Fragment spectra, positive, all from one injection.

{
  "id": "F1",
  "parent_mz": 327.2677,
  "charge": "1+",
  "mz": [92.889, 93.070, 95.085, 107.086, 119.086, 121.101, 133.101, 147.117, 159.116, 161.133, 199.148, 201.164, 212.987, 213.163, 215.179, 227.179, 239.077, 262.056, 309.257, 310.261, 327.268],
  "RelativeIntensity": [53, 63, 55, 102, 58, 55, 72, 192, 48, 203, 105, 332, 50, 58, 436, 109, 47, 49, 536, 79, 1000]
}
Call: Ion formula C23H35O+; adduct and structure open. Class: Steroids and steroid derivatives. Eluted at 5.4 min.
Candidates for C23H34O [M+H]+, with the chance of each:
- 0.07 C=C1C=CCC23CCC4C(CCC5CC(O)CCC54C)C2CCC13
- 0.06 C#CC(C)C1CCC2C3CC=C4CC(O)CCC4(C)C3CCC12C
- 0.03 CC1CC(O)CC2CCC3=C4CCC5CCCCC5C4=CCC3C12
- 0.84 other
Annotated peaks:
- 93.070 C7H9+
- 95.085 C7H11+
- 107.086 C8H11+
- 119.086 C9H11+
- 121.101 C9H13+
- 133.101 C10H13+
- 147.117 C11H15+
- 159.116 C12H15+
- 161.133 C12H17+
- 199.148 C15H19+
- 201.164 C15H21+
- 213.163 C16H21+
- 215.179 C16H23+
- 227.179 C17H23+
- 309.257 C23H33+ loss of H2O
- 327.268 C23H35O+ precursor

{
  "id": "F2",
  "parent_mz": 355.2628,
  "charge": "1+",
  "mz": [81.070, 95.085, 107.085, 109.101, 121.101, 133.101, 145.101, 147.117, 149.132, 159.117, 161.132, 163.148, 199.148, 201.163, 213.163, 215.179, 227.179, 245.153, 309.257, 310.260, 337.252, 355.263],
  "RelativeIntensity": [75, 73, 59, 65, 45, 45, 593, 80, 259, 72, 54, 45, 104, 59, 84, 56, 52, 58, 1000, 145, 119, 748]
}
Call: Ion formula C24H35O2+; adduct and structure open. Class: Steroids and steroid derivatives. Eluted at 5.4 min.
Annotated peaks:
- 81.070 C6H9+
- 95.085 C7H11+
- 107.085 C8H11+
- 109.101 C8H13+
- 121.101 C9H13+
- 133.101 C10H13+
- 145.101 C11H13+
- 147.117 C11H15+
- 149.132 C11H17+
- 159.117 C12H15+
- 161.132 C12H17+
- 163.148 C12H19+
- 199.148 C15H19+
- 201.163 C15H21+
- 213.163 C16H21+
- 215.179 C16H23+
- 227.179 C17H23+
- 245.153 C16H21O2+
- 309.257 C23H33+ loss of CH2O2
- 337.252 C24H33O+ loss of H2O
- 355.263 C24H35O2+ precursor

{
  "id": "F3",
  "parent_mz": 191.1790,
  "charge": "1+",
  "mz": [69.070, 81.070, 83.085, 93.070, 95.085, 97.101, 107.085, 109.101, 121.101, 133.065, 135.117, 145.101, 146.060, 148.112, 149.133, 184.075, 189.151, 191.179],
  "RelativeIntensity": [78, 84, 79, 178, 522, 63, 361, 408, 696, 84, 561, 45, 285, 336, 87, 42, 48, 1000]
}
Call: Ion formula C14H23+; adduct and structure open. Eluted at 5.4 min.
Annotated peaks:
- 69.070 C5H9+
- 81.070 C6H9+
- 83.085 C6H11+
- 93.070 C7H9+ loss of C7H14
- 95.085 C7H11+ loss of C7H12
- 97.101 C7H13+ loss of C7H10
- 107.085 C8H11+ loss of C6H12
- 109.101 C8H13+ loss of C6H10
- 121.101 C9H13+ loss of C5H10
- 135.117 C10H15+ loss of C4H8
- 149.133 C11H17+ loss of C3H6
- 191.179 C14H23+ precursor

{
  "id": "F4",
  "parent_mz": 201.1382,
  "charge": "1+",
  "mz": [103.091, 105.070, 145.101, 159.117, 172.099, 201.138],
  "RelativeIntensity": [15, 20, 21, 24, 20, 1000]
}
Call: Likely formula C13H16N2 ([M+H]+, ion C13H17N2+). Eluted at 5.5 min.
Annotated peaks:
- 105.070 C8H9+ loss of C5H8N2
- 145.101 C11H13+ loss of C2H4N2
- 159.117 C12H15+ loss of CH2N2
- 172.099 C11H12N2+•
- 201.138 C13H17N2+ precursor

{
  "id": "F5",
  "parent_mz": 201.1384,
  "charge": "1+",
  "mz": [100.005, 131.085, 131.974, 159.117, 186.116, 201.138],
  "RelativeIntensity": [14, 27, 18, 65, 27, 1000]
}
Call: Likely formula C13H16N2 ([M+H]+, ion C13H17N2+). Eluted at 5.7 min.
Candidates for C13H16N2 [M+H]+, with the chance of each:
- 0.38 tetrahydrozoline, c1ccc2c(c1)CCCC2C1=NCCN1
- 0.07 CC1=CC=C2N=C(C)C=CC(=N1)C2(C)C
- 0.07 2-(4-methylphenyl)piperidine-1-carbonitrile, Cc1ccc(C2CCCCN2C#N)cc1
- 0.48 other
Annotated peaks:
- 131.085 C10H11+ loss of C3H6N2
- 159.117 C12H15+ loss of CH2N2
- 186.116 C12H14N2+•
- 201.138 C13H17N2+ precursor

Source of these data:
Source: Rattus
Instrument: Q Exactive
Preparation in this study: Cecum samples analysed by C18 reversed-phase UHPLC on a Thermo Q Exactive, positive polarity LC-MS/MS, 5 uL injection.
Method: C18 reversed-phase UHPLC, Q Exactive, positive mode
Material: cecum
Title: SEED - Rat Cecum
Accession: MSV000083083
